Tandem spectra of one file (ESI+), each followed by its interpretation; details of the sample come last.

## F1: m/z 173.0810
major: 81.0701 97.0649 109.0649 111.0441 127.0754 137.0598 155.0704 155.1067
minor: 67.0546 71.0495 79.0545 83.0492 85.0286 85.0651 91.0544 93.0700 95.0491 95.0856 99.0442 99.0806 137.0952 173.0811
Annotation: Composition C8H13O4+; not identified further. Estimated probability 1.00. Retention 83 s.
Annotated peaks: 79.0545 C6H7+ (C2H6O4 lost); 81.0701 C6H9+ (C2H4O4 lost); 83.0492 C5H7O+ (C3H6O3 lost); 85.0286 C4H5O2+ (C4H8O2 lost); 85.0651 C5H9O+ (C3H4O3 lost); 93.0700 C7H9+ (CH4O4 lost); 95.0856 C7H11+ (CH2O4 lost); 97.0649 C6H9O+ (C2H4O3 lost); 99.0442 C5H7O2+ (C3H6O2 lost); 99.0806 C6H11O+ (C2H2O3 lost); 109.0649 C7H9O+ (CH2O2 + H2O lost); 111.0441 C6H7O2+ (C2H6O2 lost); 127.0754 C7H11O2+ (CH2O2 lost); 137.0598 C8H9O2+ (2 H2O lost); 155.0704 C8H11O3+ (H2O lost); 173.0811 C8H13O4+ precursor

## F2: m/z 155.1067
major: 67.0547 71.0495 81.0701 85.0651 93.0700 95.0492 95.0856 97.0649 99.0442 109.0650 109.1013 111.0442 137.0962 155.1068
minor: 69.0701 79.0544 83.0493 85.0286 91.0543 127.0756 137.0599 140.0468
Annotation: Composition C9H15O2+; not identified further. Possibly formed in the source. Estimated probability 1.00. Retention 91 s.
Annotated peaks: 67.0547 C5H7+ (C4H8O2 lost); 69.0701 C5H9+ (C4H6O2 lost); 71.0495 C4H7O+ (C5H8O lost); 79.0544 C6H7+ (C3H8O2 lost); 81.0701 C6H9+ (C3H6O2 lost); 83.0493 C5H7O+ (C4H8O lost); 85.0286 C4H5O2+ (C5H10 lost); 85.0651 C5H9O+ (C4H6O lost); 91.0543 C7H7+ (C2H8O2 lost); 93.0700 C7H9+ (C2H6O2 lost); 95.0492 C6H7O+ (C3H8O lost); 95.0856 C7H11+ (C2H4O2 lost); 97.0649 C6H9O+ (C3H6O lost); 99.0442 C5H7O2+ (C4H8 lost); 109.0650 C7H9O+ (C2H6O lost); 109.1013 C8H13+ (CH2O2 lost); 111.0442 C6H7O2+ (C3H8 lost); 127.0756 C7H11O2+ (C2H4 lost); 137.0962 C9H13O+ (H2O lost); 155.1068 C9H15O2+ precursor

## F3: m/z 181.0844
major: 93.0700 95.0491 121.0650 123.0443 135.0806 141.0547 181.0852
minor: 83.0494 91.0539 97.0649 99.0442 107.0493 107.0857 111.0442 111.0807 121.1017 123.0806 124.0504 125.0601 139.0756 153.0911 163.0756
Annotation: Composition C10H13O3+; not identified further. Estimated probability 0.91. Retention 66 s.
Annotated peaks: 83.0494 C5H7O+ (C5H6O2 lost); 91.0539 C7H7+ (C3H6O3 lost); 93.0700 C7H9+ (C3H4O3 lost); 95.0491 C6H7O+ (C4H6O2 lost); 97.0649 C6H9O+ (C4H4O2 lost); 99.0442 C5H7O2+ (C5H6O lost); 107.0493 C7H7O+ (C3H6O2 lost); 107.0857 C8H11+ (C2H2O3 lost); 111.0442 C6H7O2+ (C4H6O lost); 111.0807 C7H11O+ (C3H2O2 lost); 121.0650 C8H9O+ (C2H4O2 lost); 123.0443 C7H7O2+ (C3H6O lost); 123.0806 C8H11O+ (C2H2O2 lost); 125.0601 C7H9O2+ (C3H4O lost); 135.0806 C9H11O+ (CH2O2 lost); 139.0756 C8H11O2+ (C2H2O lost); 141.0547 C7H9O3+ (C3H4 lost); 153.0911 C9H13O2+ (CO lost); 163.0756 C10H11O2+ (H2O lost); 181.0852 C10H13O3+ precursor

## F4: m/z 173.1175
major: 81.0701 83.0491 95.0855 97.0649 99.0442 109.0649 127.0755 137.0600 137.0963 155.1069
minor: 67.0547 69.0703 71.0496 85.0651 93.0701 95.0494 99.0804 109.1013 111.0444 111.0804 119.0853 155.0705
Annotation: C9H17O3+; most likely C9H16O3 as [M+H]+. No structure assigned. Estimated probability 0.95. Retention 93 s.
Annotated peaks: 67.0547 C5H7+; 69.0703 C5H9+; 71.0496 C4H7O+; 81.0701 C6H9+ (C3H8O3 lost); 83.0491 C5H7O+ (C4H10O2 lost); 85.0651 C5H9O+ (C4H8O2 lost); 93.0701 C7H9+ (C2H8O3 lost); 95.0494 C6H7O+ (C3H10O2 lost); 95.0855 C7H11+ (C2H6O3 lost); 97.0649 C6H9O+ (C3H8O2 lost); 99.0442 C5H7O2+ (C4H10O lost); 99.0804 C6H11O+ (C3H6O2 lost); 109.0649 C7H9O+ (C2H8O2 lost); 109.1013 C8H13+ (CH2O2 + H2O lost); 111.0444 C6H7O2+ (C3H10O lost); 111.0804 C7H11O+ (C2H6O2 lost); 119.0853 C9H11+ (3 H2O lost); 127.0755 C7H11O2+ (C2H6O lost); 137.0963 C9H13O+ (2 H2O lost); 155.1069 C9H15O2+ (H2O lost)

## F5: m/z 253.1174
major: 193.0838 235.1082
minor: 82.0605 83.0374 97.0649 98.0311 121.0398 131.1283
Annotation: No confident match or formula. Retention 78 s.

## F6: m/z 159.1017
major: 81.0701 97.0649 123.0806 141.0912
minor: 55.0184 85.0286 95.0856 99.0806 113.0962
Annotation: C8H15O3+; most likely C8H14O3 as [M+H]+. No structure assigned. Estimated probability 0.95. Retention 75 s.
Annotated peaks: 81.0701 C6H9+ (C2H6O3 lost); 95.0856 C7H11+ (CH2O2 + H2O lost); 97.0649 C6H9O+ (C2H6O2 lost); 113.0962 C7H13O+ (CH2O2 lost); 123.0806 C8H11O+ (2 H2O lost); 141.0912 C8H13O2+ (H2O lost)

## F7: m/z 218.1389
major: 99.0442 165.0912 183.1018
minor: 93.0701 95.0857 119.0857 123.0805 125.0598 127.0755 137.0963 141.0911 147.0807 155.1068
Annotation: Composition C10H20NO4+; not identified further. Estimated probability 1.00. Retention 95 s.
Annotated peaks: 99.0442 C5H7O2+; 123.0805 C8H11O+ (C2H9NO3 lost); 127.0755 C7H11O2+ (C3H9NO2 lost); 137.0963 C9H13O+ (CH7NO3 lost); 141.0911 C8H13O2+ (C2H7NO2 lost); 155.1068 C9H15O2+ (CH5NO2 lost); 165.0912 C10H13O2+ (2 H2O + NH3 lost); 183.1018 C10H15O3+ (H2O + NH3 lost)

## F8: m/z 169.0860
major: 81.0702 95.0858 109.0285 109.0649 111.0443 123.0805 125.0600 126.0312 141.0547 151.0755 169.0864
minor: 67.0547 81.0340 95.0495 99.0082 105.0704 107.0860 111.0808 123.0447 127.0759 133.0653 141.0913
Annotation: Composition C9H13O3+; not identified further. Estimated probability 1.00. Retention 85 s.
Annotated peaks: 67.0547 C5H7+; 81.0340 C5H5O+ (C4H8O2 lost); 81.0702 C6H9+ (C3H4O3 lost); 95.0495 C6H7O+ (C3H6O2 lost); 95.0858 C7H11+ (C2H2O3 lost); 99.0082 C4H3O3+ (C5H10 lost); 105.0704 C8H9+ (CH2O2 + H2O lost); 107.0860 C8H11+ (CH2O3 lost); 109.0285 C6H5O2+ (C3H8O lost); 109.0649 C7H9O+ (C2H4O2 lost); 111.0443 C6H7O2+ (C3H6O lost); 111.0808 C7H11O+ (C2H2O2 lost); 123.0447 C7H7O2+ (C2H6O lost); 123.0805 C8H11O+ (CH2O2 lost); 125.0600 C7H9O2+ (C2H4O lost); 126.0312 C6H6O3+•; 127.0759 C7H11O2+ (C2H2O lost); 133.0653 C9H9O+ (2 H2O lost); 141.0547 C7H9O3+ (C2H4 lost); 141.0913 C8H13O2+ (CO lost); 151.0755 C9H11O2+ (H2O lost); 169.0864 C9H13O3+ precursor

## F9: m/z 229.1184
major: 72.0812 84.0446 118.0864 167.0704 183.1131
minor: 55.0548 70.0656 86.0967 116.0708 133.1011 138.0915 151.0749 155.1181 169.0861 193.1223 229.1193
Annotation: Composition C10H17N2O4+; not identified further. Class: Carboxylic acids and derivatives. Estimated probability 1.00. Retention 58 s.
Possible structures for C10H16N2O4 [M+H]+ (probability): 0.29 Pyroglutamylvaline, CC(C)C(NC(=O)C1CCC(=O)N1)C(=O)O; 0.07 3-(3,6-dioxo-5-propan-2-ylpiperazin-2-yl)propanoic acid, CC(C)C1NC(=O)C(CCC(=O)O)NC1=O; 0.64 not listed
Annotated peaks: 72.0812 C4H10N+; 84.0446 C4H6NO+; 86.0967 C5H12N+; 116.0708 C5H10NO2+; 118.0864 C5H12NO2+; 138.0915 C8H12NO+ (C2H5NO3 lost); 155.1181 C8H15N2O+ (C2H2O3 lost); 167.0704 C9H11O3+ (CH6N2O lost); 169.0861 C9H13O3+ (CH4N2O lost); 183.1131 C9H15N2O2+ (CH2O2 lost); 229.1193 C10H17N2O4+ precursor

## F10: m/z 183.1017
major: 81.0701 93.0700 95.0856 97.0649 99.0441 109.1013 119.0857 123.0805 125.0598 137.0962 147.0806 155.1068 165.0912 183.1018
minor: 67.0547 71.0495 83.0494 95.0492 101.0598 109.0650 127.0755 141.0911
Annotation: Composition C10H15O3+; not identified further. Estimated probability 1.00. Retention 81 s.
Annotated peaks: 67.0547 C5H7+; 71.0495 C4H7O+; 81.0701 C6H9+; 83.0494 C5H7O+; 93.0700 C7H9+ (C3H6O3 lost); 95.0492 C6H7O+ (C4H8O2 lost); 95.0856 C7H11+ (C3H4O3 lost); 97.0649 C6H9O+ (C4H6O2 lost); 99.0441 C5H7O2+ (C5H8O lost); 101.0598 C5H9O2+ (C5H6O lost); 109.0650 C7H9O+ (C3H6O2 lost); 109.1013 C8H13+ (C2H2O3 lost); 119.0857 C9H11+ (CH2O2 + H2O lost); 123.0805 C8H11O+ (C2H4O2 lost); 125.0598 C7H9O2+ (C3H6O lost); 127.0755 C7H11O2+ (C3H4O lost); 137.0962 C9H13O+ (CH2O2 lost); 141.0911 C8H13O2+ (C2H2O lost); 147.0806 C10H11O+ (2 H2O lost); 155.1068 C9H15O2+ (CO lost); 165.0912 C10H13O2+ (H2O lost); 183.1018 C10H15O3+ precursor

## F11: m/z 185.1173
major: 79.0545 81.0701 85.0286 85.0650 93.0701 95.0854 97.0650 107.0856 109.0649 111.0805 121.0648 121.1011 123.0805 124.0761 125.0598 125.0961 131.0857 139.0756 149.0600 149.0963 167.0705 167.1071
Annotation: C10H17O3+; most likely C10H16O3 as [M+H]+. No structure assigned. Estimated probability 0.87. Retention 68 s.
Possible structures for C10H16O3 [M+H]+ (probability): 0.14 3-isopropenyl-6-oxoheptanoic acid, C=C(C)C(CCC(C)=O)CC(=O)O; 0.86 not listed
Annotated peaks: 79.0545 C6H7+; 81.0701 C6H9+; 85.0286 C4H5O2+; 85.0650 C5H9O+; 93.0701 C7H9+ (C3H8O3 lost); 95.0854 C7H11+ (C3H6O3 lost); 97.0650 C6H9O+ (C4H8O2 lost); 107.0856 C8H11+ (C2H6O3 lost); 109.0649 C7H9O+ (C3H8O2 lost); 111.0805 C7H11O+ (C3H6O2 lost); 121.0648 C8H9O+ (C2H8O2 lost); 121.1011 C9H13+ (CH2O2 + H2O lost); 123.0805 C8H11O+ (C2H6O2 lost); 125.0598 C7H9O2+ (C3H8O lost); 125.0961 C8H13O+ (C2H4O2 lost); 131.0857 C10H11+ (3 H2O lost); 139.0756 C8H11O2+ (C2H6O lost); 149.0963 C10H13O+ (2 H2O lost); 167.1071 C10H15O2+ (H2O lost)

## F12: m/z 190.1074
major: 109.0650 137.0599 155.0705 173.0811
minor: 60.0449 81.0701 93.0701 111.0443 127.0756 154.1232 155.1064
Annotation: Composition C8H16NO4+; not identified further. Estimated probability 1.00. Retention 89 s.
Annotated peaks: 81.0701 C6H9+; 109.0650 C7H9O+ (CH7NO3 lost); 111.0443 C6H7O2+ (C2H9NO2 lost); 127.0756 C7H11O2+ (CH5NO2 lost); 137.0599 C8H9O2+ (2 H2O + NH3 lost); 155.0705 C8H11O3+ (H2O + NH3 lost); 173.0811 C8H13O4+ (NH3 lost)

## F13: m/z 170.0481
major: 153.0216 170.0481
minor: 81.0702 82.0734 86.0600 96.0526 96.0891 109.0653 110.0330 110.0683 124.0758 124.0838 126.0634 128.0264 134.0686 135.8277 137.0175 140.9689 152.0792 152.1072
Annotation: C7H9ClN3+; most likely C7H8ClN3 as [M+H]+. No structure assigned. Class: Benzene and substituted derivatives. Estimated probability 0.97. Retention 71 s.
Possible structures for C7H8ClN3 [M+H]+ (probability): 0.35 4-chlorophenylguanidine, N=C(N)Nc1ccc(Cl)cc1; 0.06 2-(2-chlorophenyl)guanidine, NC(N)=Nc1ccccc1Cl; 0.59 not listed
Annotated peaks: 128.0264 C6H7ClN+ (CH2N2 lost); 153.0216 C7H6ClN2+ (NH3 lost); 170.0481 C7H9ClN3+ precursor

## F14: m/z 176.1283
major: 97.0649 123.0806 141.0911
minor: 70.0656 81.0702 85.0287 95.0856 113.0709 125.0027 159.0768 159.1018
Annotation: C8H18NO3+; most likely C8H14O3 as [M+NH4]+. No structure assigned. Estimated probability 0.93. Retention 89 s.
Annotated peaks: 81.0702 C6H9+ (C2H9NO3 lost); 95.0856 C7H11+ (CH7NO3 lost); 97.0649 C6H9O+ (C2H9NO2 lost); 123.0806 C8H11O+ (2 H2O + NH3 lost); 141.0911 C8H13O2+ (H2O + NH3 lost)

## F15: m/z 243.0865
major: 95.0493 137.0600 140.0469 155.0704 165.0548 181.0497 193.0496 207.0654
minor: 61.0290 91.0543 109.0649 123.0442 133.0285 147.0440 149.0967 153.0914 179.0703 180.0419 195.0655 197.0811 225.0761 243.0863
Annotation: C11H15O6+; most likely C11H14O6 as [M+H]+. No structure assigned. Estimated probability 0.99. Retention 85 s.
Possible structures for C11H14O6 [M+H]+ (probability): 0.48 2,3-dihydroxy-1-(4-hydroxy-3,5-dimethoxyphenyl)propan-1-one, COc1cc(C(=O)C(O)CO)cc(OC)c1O; 0.04 methyl 2-hydroxy-2-(4-hydroxy-3,5-dimethoxyphenyl)acetate, COC(=O)C(O)c1cc(OC)c(O)c(OC)c1; 0.48 not listed
Annotated peaks: 61.0290 C2H5O2+; 91.0543 C7H7+; 95.0493 C6H7O+; 109.0649 C7H9O+; 123.0442 C7H7O2+; 133.0285 C8H5O2+; 137.0600 C8H9O2+; 140.0469 C7H8O3+•; 147.0440 C9H7O2+ (C2H8O4 lost); 153.0914 C9H13O2+ (C2H2O4 lost); 155.0704 C8H11O3+ (C3H4O3 lost); 165.0548 C9H9O3+ (C2H6O3 lost); 179.0703 C10H11O3+ (CH2O2 + H2O lost); 181.0497 C9H9O4+ (C2H6O2 lost); 193.0496 C10H9O4+ (CH6O2 lost); 195.0655 C10H11O4+ (CH4O2 lost); 197.0811 C10H13O4+ (CH2O2 lost); 207.0654 C11H11O4+ (2 H2O lost); 225.0761 C11H13O5+ (H2O lost); 243.0863 C11H15O6+ precursor

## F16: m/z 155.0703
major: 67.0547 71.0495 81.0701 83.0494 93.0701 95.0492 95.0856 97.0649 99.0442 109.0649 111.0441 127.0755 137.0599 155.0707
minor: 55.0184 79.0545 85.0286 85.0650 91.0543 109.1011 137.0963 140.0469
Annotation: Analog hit: 2-(hydroxymethyl)benzoic acid | O=C(O)c1ccccc1CO | [M+H]+ | delta +2.0157 | +H2. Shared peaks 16, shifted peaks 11. That gives C8H10O3 ([M+H]+). Probably two more hydrogens (a reduced form); the site is not known. Treat the relationship as a lead only. Possibly an in-source product of F12. Retention 88 s.
Annotated peaks: 55.0184 C3H3O+; 67.0547 C5H7+ (C3H4O3 lost); 71.0495 C4H7O+ (C4H4O2 lost); 79.0545 C6H7+ (C2H4O3 lost); 81.0701 C6H9+ (C2H2O3 lost); 83.0494 C5H7O+ (C3H4O2 lost); 85.0286 C4H5O2+ (C4H6O lost); 85.0650 C5H9O+ (C3H2O2 lost); 91.0543 C7H7+ (CH2O2 + H2O lost); 93.0701 C7H9+ (CH2O3 lost); 95.0492 C6H7O+ (C2H4O2 lost); 97.0649 C6H9O+ (C2H2O2 lost); 99.0442 C5H7O2+ (C3H4O lost); 109.0649 C7H9O+ (CH2O2 lost); 111.0441 C6H7O2+ (C2H4O lost); 127.0755 C7H11O2+ (CO lost); 137.0599 C8H9O2+ (H2O lost); 155.0707 C8H11O3+ precursor

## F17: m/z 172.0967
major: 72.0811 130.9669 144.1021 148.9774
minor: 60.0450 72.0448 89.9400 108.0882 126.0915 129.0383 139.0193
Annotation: Composition C8H14NO3+; not identified further. Estimated probability 1.00. Retention 107 s.
Annotated peaks: 60.0450 C2H6NO+; 72.0448 C3H6NO+; 72.0811 C4H10N+; 126.0915 C7H12NO+ (CH2O2 lost); 144.1021 C7H14NO2+ (CO lost)

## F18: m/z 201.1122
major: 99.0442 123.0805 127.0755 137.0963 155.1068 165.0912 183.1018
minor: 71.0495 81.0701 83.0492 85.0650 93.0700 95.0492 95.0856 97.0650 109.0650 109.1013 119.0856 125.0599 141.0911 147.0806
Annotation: C10H17O4+; most likely C10H16O4 as [M+H]+. No structure assigned. Estimated probability 0.92. Retention 89 s.
Possible structures for C10H16O4 [M+H]+ (probability): 0.31 6,9-dioxo-decanoic acid, CC(=O)CCC(=O)CCCCC(=O)O; 0.69 not listed
Annotated peaks: 71.0495 C4H7O+; 81.0701 C6H9+; 93.0700 C7H9+; 95.0856 C7H11+; 97.0650 C6H9O+; 99.0442 C5H7O2+; 109.1013 C8H13+ (C2H4O4 lost); 119.0856 C9H11+ (CH6O4 lost); 123.0805 C8H11O+ (C2H6O3 lost); 125.0599 C7H9O2+ (C3H8O2 lost); 127.0755 C7H11O2+ (C3H6O2 lost); 137.0963 C9H13O+ (CH2O2 + H2O lost); 141.0911 C8H13O2+ (C2H4O2 lost); 147.0806 C10H11O+ (3 H2O lost); 155.1068 C9H15O2+ (CH2O2 lost); 165.0912 C10H13O2+ (2 H2O lost); 183.1018 C10H15O3+ (H2O lost)

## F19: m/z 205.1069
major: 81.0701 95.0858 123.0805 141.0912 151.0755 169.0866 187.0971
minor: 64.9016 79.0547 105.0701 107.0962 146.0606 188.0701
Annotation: C9H17O5+; most likely C9H16O5 as [M+H]+. No structure assigned. Estimated probability 0.99. Retention 103 s.
Possible structures for C9H16O5 [M+H]+ (probability): 0.15 4-hydroxynonanedioic acid, O=C(O)CCCCC(O)CCC(=O)O; 0.08 3-hydroxynonanedioic acid, O=C(O)CCCCCC(O)CC(=O)O (in silico); 0.07 2-hydroxynonanedioic acid, O=C(O)CCCCCCC(O)C(=O)O; 0.70 not listed
Annotated peaks: 79.0547 C6H7+; 81.0701 C6H9+; 95.0858 C7H11+; 105.0701 C8H9+; 123.0805 C8H11O+ (CH6O4 lost); 141.0912 C8H13O2+ (CH2O2 + H2O lost); 151.0755 C9H11O2+ (3 H2O lost); 169.0866 C9H13O3+ (2 H2O lost); 187.0971 C9H15O4+ (H2O lost)

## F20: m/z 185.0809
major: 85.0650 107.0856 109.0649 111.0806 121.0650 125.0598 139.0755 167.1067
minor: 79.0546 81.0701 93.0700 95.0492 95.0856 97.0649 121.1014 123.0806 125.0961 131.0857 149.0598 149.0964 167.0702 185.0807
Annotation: C9H13O4+; most likely C9H12O4 as [M+H]+. No structure assigned. Estimated probability 0.86. Retention 66 s.
Annotated peaks: 79.0546 C6H7+; 81.0701 C6H9+; 85.0650 C5H9O+; 93.0700 C7H9+ (C2H4O4 lost); 95.0492 C6H7O+ (C3H6O3 lost); 95.0856 C7H11+ (C2H2O4 lost); 97.0649 C6H9O+ (C3H4O3 lost); 107.0856 C8H11+ (CH2O4 lost); 109.0649 C7H9O+ (C2H4O3 lost); 111.0806 C7H11O+ (C2H2O3 lost); 121.0650 C8H9O+ (CH2O2 + H2O lost); 123.0806 C8H11O+ (CH2O3 lost); 125.0598 C7H9O2+ (C2H4O2 lost); 139.0755 C8H11O2+ (CH2O2 lost); 149.0598 C9H9O2+ (2 H2O lost); 167.0702 C9H11O3+ (H2O lost); 185.0807 C9H13O4+ precursor

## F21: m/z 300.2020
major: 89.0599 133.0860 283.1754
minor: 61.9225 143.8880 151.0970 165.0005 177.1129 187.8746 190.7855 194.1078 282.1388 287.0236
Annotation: C12H26O7, seen as [M+NH4]+; assigned to Hexaethylene glycol, OCCOCCOCCOCCOCCOCCO. Estimated probability 0.93. Retention 94 s.
Possible structures for C12H26O7 [M+NH4]+ (probability): 0.93 Hexaethylene glycol, OCCOCCOCCOCCOCCOCCO; 0.07 not listed
Annotated peaks: 89.0599 C4H9O2+; 133.0860 C6H13O3+; 283.1754 C12H27O7+ (NH3 lost)

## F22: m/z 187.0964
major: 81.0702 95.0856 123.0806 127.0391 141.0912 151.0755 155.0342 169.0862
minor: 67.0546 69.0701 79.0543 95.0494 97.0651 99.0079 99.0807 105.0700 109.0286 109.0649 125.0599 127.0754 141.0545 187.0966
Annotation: Composition C9H15O4+; not identified further. Estimated probability 1.00. Retention 99 s.
Annotated peaks: 79.0543 C6H7+; 81.0702 C6H9+; 95.0856 C7H11+ (C2H4O4 lost); 105.0700 C8H9+ (CH6O4 lost); 109.0286 C6H5O2+ (C3H10O2 lost); 109.0649 C7H9O+ (C2H6O3 lost); 123.0806 C8H11O+ (CH2O2 + H2O lost); 127.0391 C6H7O3+ (C3H8O lost); 141.0545 C7H9O3+ (C2H6O lost); 141.0912 C8H13O2+ (CH2O2 lost); 151.0755 C9H11O2+ (2 H2O lost); 169.0862 C9H13O3+ (H2O lost); 187.0966 C9H15O4+ precursor

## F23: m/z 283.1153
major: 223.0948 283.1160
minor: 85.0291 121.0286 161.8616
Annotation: Composition C12H20NaO6+; not identified further. Estimated probability 0.96. Retention 59 s.
Possible structures for C12H20O6 [M+Na]+ (probability): 0.13 COC(=O)C(C)(O)C1CC(OC(C)C)OCC1=O; 0.87 not listed
Annotated peaks: 85.0291 C4H5O2+; 121.0286 C7H5O2+; 223.0948 C10H16NaO4+ (C2H4O2 lost); 283.1160 C12H20NaO6+ precursor

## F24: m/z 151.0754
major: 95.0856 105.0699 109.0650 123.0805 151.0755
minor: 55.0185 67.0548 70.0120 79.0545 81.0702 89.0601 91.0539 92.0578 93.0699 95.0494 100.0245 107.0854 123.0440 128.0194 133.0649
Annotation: Composition C9H11O2+; not identified further. Estimated probability 1.00. Retention 108 s.
Possible structures for C9H12O3 [M+H-H2O]+ (probability): 0.12 4-(cyclopenten-1-yl)-4-oxobutanoic acid, O=C(O)CCC(=O)C1=CCCC1; 0.08 3-(4-oxocyclohex-2-en-1-yl)propanoic acid, O=C(O)CCC1C=CC(=O)CC1; 0.80 not listed
Annotated peaks: 67.0548 C5H7+ (C4H4O2 lost); 81.0702 C6H9+ (C3H2O2 lost); 93.0699 C7H9+ (C2H2O2 lost); 95.0856 C7H11+ (C2O2 lost); 105.0699 C8H9+ (CH2O2 lost); 107.0854 C8H11+ (CO2 lost); 109.0650 C7H9O+ (C2H2O lost); 123.0805 C8H11O+ (CO lost); 133.0649 C9H9O+ (H2O lost); 151.0755 C9H11O2+ precursor

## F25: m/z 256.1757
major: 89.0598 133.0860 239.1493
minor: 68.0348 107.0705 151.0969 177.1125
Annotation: C10H22O6, seen as [M+NH4]+; assigned to pentaethylene glycol, OCCOCCOCCOCCOCCO. Estimated probability 0.91. Retention 63 s.
Possible structures for C10H22O6 [M+NH4]+ (probability): 0.91 pentaethylene glycol, OCCOCCOCCOCCOCCO; 0.09 not listed
Annotated peaks: 89.0598 C4H9O2+; 133.0860 C6H13O3+; 151.0969 C6H15O4+; 177.1125 C8H17O4+ (C2H9NO2 lost); 239.1493 C10H23O6+ (NH3 lost)

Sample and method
Species: Homo sapiens
Mass spectrometer: Q Exactive
Material: skin swab
Dataset: Pharm vs Control Skin study
